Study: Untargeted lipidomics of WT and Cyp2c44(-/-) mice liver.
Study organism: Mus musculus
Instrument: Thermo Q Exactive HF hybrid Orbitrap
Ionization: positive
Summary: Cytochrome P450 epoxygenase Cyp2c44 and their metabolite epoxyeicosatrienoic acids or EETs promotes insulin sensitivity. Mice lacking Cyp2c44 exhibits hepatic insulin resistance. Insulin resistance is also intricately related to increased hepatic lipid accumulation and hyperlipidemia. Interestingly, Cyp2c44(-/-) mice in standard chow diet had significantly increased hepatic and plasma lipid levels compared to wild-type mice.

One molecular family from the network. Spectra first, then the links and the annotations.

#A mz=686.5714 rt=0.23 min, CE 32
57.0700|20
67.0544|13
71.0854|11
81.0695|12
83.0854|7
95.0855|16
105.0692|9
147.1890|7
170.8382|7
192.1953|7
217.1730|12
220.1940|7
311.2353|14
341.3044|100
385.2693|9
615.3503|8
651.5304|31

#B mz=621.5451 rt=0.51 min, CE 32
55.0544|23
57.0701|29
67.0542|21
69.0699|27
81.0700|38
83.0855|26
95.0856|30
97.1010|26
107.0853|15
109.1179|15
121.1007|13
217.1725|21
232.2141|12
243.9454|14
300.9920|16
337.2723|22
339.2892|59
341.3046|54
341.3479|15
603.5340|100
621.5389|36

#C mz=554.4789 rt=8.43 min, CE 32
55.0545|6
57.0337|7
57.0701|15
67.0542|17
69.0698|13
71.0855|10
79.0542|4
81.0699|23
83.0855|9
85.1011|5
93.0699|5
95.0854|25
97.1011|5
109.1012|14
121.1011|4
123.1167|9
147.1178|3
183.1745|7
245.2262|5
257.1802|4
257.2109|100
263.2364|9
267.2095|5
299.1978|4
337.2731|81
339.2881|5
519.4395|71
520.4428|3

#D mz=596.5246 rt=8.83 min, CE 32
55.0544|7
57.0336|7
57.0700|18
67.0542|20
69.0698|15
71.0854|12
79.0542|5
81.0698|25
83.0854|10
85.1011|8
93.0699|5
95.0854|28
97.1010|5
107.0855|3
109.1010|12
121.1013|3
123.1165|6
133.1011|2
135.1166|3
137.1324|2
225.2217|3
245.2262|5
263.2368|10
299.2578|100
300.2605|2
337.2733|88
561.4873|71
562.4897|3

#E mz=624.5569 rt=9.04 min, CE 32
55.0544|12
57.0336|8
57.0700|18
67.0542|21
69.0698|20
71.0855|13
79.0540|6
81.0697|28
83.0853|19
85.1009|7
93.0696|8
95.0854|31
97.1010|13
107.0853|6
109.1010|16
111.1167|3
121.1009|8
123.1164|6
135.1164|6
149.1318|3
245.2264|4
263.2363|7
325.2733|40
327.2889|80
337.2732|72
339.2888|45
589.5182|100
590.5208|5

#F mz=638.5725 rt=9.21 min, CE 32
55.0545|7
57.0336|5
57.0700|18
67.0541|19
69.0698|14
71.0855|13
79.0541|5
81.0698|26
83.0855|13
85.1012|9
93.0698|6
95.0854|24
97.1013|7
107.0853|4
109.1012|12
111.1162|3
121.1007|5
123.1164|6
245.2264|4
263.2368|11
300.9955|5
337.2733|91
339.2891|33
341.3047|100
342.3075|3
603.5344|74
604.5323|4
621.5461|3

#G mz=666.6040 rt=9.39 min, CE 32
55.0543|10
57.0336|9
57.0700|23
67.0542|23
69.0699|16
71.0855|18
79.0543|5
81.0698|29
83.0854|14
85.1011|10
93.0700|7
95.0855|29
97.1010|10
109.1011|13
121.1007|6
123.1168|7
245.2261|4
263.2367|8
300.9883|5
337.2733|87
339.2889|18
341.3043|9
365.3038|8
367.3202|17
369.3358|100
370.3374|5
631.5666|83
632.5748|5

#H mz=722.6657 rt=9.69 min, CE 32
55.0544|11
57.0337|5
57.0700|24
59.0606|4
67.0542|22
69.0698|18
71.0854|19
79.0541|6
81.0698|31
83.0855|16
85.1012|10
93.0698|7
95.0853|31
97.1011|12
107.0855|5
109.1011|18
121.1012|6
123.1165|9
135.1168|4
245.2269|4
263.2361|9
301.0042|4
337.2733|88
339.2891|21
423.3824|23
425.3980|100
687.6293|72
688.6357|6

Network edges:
F vs D: delta m/z 42.0479, +C3H6
H vs F: delta m/z 84.0932, +C6H12
F vs E: delta m/z 14.0156, +CH2
F vs C: delta m/z 84.0936, +C6H12
F vs B: delta m/z 17.0274, +H3N
A vs F: delta m/z 47.9989, +C4
G vs D: delta m/z 70.0794, +C5H10

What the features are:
F: Lipid: DG 36:2 (C39H72O5, [M+NH4]+).
D: Level 3: DG 15:0_18:2 | C36H66O5 | [M+NH4]+. Double-bond positions are not determined.
H: diacylglycerol; DG 18:2_24:0; C45H84O5; [M+NH4]+.
E: Level 3: DG 35:2 | C38H70O5 | [M+NH4]+. Only the total of carbons and double bonds is known.
C: [M+NH4]+ of DG 12:0_18:2, C33H60O5 (rule-based lipid annotation).
B: Ion C39H73O5+, likely [M+H]+ of C39H72O5; structure open. Likely class: Glycerolipids.
A: Fragments are those of a diacylglycerol. Mass fits DG 18:0_22:6, C43H72O5, as [M+NH4]+. Chain lengths come from the fragments; sn-positions and double-bond positions are open.
G: Head-group and chain ions give diacylglycerol: DG 18:2_20:0, C41H76O5, [M+NH4]+.
